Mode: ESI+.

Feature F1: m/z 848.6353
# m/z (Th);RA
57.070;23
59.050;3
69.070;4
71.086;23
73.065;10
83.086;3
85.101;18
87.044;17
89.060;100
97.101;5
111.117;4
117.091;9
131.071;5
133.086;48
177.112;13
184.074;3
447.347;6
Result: Ion C42H90NO15+, likely [M+NH4]+ of C42H86O15; structure open. (p = 0.96). RT = 5.0 min.
Structure candidates for C42H86O15 [M+NH4]+, most likely first: 0.30 CCCCCCCCCCCCCCOCCOCCOCCOCCOCCOCCOCCOCCOCCOCCOCCOCCOCCOCCO; 0.70 none of these

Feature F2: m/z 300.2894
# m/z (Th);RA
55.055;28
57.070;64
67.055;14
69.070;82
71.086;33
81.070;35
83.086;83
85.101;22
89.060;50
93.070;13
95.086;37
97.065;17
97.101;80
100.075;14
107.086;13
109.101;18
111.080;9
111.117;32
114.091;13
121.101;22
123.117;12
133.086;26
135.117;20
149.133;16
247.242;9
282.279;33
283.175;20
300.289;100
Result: The ion is C18H38NO2+. Class: Fatty Acyls. (p = 1.00). RT = 5.0 min

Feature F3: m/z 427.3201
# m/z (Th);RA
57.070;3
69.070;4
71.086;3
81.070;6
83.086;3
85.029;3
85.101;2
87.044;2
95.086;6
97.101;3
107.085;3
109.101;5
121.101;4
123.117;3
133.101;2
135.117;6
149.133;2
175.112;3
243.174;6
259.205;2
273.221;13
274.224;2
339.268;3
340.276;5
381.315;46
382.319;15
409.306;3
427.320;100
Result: Ion C28H43O3+, likely [M+H]+ of C28H42O3; structure open. (p = 0.97). RT = 5.1 min.
Structure candidates for C28H42O3 [M+H]+, most likely first: 0.31 CC1(C)CCCC2(C)C1CCC1(C)C3CCC4(C)CCC(C(=O)O)CC4C3=CC(=O)C12; 0.69 none of these

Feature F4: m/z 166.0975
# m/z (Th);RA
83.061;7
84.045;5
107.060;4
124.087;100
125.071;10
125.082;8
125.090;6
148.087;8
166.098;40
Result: Ion C8H12N3O+, likely [M+H]+ of C8H11N3O; structure open. (p = 0.89). RT = 5.1 min.
Structure candidates for C8H11N3O [M+H]+, most likely first: 0.09 N-(2,5-dimethylpyrimidin-4-yl)acetamide, CC(=O)Nc1nc(C)ncc1C (in silico); 0.04 CC(=O)Nc1cnc(C)nc1C (in silico); 0.04 CC(=O)Nc1nc(C)cnc1C (in silico); 0.83 none of these

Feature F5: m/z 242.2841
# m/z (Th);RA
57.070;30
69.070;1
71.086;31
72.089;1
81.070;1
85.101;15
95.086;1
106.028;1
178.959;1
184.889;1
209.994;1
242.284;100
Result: The ion is C16H36N+. Class: Organonitrogen compounds. (p = 1.00). RT = 5.1 min

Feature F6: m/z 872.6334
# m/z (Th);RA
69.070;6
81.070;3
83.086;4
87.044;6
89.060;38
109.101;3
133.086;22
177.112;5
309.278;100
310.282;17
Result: Ion C44H90NO15+, likely [M+NH4]+ of C44H86O15; structure open. (p = 0.92). RT = 5.2 min.
Structure candidates for C44H86O15 [M+NH4]+, most likely first: 0.20 CCCCCCCCC=CCCCCCCCC(=O)OCCOCCOCCOCCOCCOCCOCCOCCOCCOCCOCCOCCOCCO (in silico); 0.80 none of these

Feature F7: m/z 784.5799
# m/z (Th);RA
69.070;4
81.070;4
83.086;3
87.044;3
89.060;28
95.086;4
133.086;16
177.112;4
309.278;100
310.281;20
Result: Ion C40H82NO13+, likely [M+NH4]+ of C40H78O13; structure open. (p = 0.98). RT = 5.3 min.
Structure candidates for C40H78O13 [M+NH4]+, most likely first: 0.20 CCCCCCCCC=CCCCCCCCC(=O)OCCOCCOCCOCCOCCOCCOCCOCCOCCOCCOCCO (in silico); 0.80 none of these

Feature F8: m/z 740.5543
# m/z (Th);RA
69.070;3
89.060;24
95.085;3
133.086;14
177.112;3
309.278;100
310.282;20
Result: Ion C38H78NO12+, likely [M+NH4]+ of C38H74O12; structure open. Class: Fatty Acyls. (p = 1.00). RT = 5.3 min.
Structure candidates for C38H74O12 [M+NH4]+, most likely first: 0.22 CCCCCCCCC=CCCCCCCCC(=O)OCCOCCOCCOCCOCCOCCOCCOCCOCCOCCO (in silico); 0.78 none of these

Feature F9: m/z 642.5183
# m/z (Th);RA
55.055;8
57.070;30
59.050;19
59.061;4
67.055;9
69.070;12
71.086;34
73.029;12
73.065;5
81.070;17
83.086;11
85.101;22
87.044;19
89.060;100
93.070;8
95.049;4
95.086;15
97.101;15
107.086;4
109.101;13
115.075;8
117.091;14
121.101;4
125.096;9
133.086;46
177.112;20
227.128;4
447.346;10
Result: Ion C33H72NO10+, likely [M+NH4]+ of C33H68O10; structure open. Class: Organooxygen compounds. (p = 0.95). RT = 5.3 min.
Structure candidates for C33H68O10 [M+NH4]+, most likely first: 0.30 CCCCCCCCCCCCCCCOCCOCCOCCOCCOCCOCCOCCOCCOCCO; 0.70 none of these

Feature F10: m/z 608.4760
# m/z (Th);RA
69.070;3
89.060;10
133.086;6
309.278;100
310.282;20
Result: Ion C32H66NO9+, likely [M+NH4]+ of C32H62O9; structure open. (p = 1.00). RT = 5.3 min.
Structure candidates for C32H62O9 [M+NH4]+, most likely first: 0.17 CCCCCCCCC=CCCCCCCCC(=O)OCCOCCOCCOCCOCCOCCOCCO (in silico); 0.83 none of these

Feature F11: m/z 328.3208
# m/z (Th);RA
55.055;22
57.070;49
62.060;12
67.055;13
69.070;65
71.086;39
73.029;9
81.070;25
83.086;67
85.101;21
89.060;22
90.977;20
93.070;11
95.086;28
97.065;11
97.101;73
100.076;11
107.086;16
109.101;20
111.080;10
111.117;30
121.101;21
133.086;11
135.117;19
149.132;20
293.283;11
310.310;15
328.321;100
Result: The ion is C20H42NO2+. Class: Fatty Acyls. (p = 1.00). RT = 5.4 min

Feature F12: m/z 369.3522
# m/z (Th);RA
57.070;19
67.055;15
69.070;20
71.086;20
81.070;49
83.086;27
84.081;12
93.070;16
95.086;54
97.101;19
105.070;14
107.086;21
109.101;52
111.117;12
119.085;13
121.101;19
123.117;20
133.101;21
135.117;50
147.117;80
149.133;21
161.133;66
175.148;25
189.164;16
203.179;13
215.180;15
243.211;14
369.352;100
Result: Formula only (level 4): ion C27H45+; adduct uncertain. RT = 5.5 min

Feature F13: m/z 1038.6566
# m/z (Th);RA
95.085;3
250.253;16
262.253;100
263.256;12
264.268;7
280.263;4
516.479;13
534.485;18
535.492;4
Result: No annotation. RT = 5.5 min

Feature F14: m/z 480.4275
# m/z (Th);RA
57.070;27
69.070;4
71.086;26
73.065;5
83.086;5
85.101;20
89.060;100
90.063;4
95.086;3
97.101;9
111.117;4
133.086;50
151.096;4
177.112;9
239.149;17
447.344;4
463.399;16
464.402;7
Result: Ion C26H58NO6+, likely [M+NH4]+ of C26H54O6; structure open. Class: Organooxygen compounds. (p = 0.99). RT = 5.5 min.
Structure candidates for C26H54O6 [M+NH4]+, most likely first: 0.48 2-[2-[2-[2-(2-hexadecoxyethoxy)ethoxy]ethoxy]ethoxy]ethanol, CCCCCCCCCCCCCCCCOCCOCCOCCOCCOCCO; 0.52 none of these

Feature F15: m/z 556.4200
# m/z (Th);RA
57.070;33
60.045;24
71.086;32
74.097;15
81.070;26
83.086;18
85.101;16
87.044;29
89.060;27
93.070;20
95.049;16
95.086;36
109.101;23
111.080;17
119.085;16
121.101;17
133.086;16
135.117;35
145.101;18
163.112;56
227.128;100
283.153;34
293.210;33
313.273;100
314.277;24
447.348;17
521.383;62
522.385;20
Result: The ion is C31H58NO7+. (p = 0.99). RT = 5.5 min

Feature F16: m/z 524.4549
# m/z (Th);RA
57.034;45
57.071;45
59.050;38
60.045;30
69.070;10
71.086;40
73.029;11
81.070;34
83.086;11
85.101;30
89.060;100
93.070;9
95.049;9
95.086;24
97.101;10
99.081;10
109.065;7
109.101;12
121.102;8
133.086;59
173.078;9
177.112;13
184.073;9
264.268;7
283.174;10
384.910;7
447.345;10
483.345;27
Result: The ion is C28H62NO7+. (p = 0.92). RT = 5.5 min

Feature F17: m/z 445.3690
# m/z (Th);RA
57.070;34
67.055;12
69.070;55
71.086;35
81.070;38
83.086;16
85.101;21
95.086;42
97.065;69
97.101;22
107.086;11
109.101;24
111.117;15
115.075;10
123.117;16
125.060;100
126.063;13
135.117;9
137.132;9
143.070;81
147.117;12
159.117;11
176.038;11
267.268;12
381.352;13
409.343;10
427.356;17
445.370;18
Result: Ion formula probably C29H49O3+. (p = 0.90). RT = 5.6 min

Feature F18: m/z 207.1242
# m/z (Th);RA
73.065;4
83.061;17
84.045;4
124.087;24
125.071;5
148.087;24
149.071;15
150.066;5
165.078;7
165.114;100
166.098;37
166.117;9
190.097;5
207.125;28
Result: The ion is C10H15N4O+. (p = 1.00). RT = 5.6 min

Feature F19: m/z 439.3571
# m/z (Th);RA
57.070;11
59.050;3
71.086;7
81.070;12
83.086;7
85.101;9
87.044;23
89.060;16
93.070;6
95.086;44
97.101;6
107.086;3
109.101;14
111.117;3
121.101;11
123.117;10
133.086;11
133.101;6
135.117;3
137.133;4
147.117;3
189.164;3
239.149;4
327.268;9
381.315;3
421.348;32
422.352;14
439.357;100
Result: The ion is C30H47O2+. (p = 1.00). RT = 5.7 min

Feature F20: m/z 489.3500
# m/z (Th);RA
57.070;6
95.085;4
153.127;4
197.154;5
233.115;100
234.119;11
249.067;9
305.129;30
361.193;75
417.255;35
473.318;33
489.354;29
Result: No confident match or formula. RT = 5.7 min

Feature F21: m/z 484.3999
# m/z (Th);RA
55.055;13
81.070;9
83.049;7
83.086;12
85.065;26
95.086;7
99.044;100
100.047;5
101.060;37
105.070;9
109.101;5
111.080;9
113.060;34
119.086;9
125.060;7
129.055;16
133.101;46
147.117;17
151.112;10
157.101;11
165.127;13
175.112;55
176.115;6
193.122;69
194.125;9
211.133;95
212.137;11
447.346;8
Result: Ion C28H54NO5+, likely [M+NH4]+ of C28H50O5; structure open. (p = 0.96). RT = 5.7 min

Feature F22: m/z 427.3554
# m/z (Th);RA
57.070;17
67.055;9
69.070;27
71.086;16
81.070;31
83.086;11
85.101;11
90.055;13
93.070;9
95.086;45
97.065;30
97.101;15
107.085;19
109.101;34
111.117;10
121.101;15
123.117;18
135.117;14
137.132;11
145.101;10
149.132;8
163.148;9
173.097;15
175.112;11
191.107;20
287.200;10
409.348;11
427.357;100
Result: The ion is C29H47O2+. Class: Steroids and steroid derivatives. (p = 0.98). RT = 5.7 min.
Structure candidates for C29H46O2 [M+H]+, most likely first: 0.07 CCC(CCC(C)C1CCC2(C)C1CCC1C2CC(=O)C2=CC(=O)CCC21C)C(C)C; 0.06 CCC(CCC(C)C1CCC2C3=CC(=O)C4CC(=O)CCC4(C)C3CCC21C)C(C)C (in silico); 0.87 none of these

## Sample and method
Source: Homo sapiens
Mass spectrometer: Q Exactive
Study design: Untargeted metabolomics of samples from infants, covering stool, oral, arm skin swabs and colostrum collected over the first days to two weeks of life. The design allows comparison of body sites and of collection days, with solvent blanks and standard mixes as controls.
Sample metadata: extract: ethanol-water (9:1); method: C18 reverse phase, positive ESI, Q Exactive; material: feces
Accession: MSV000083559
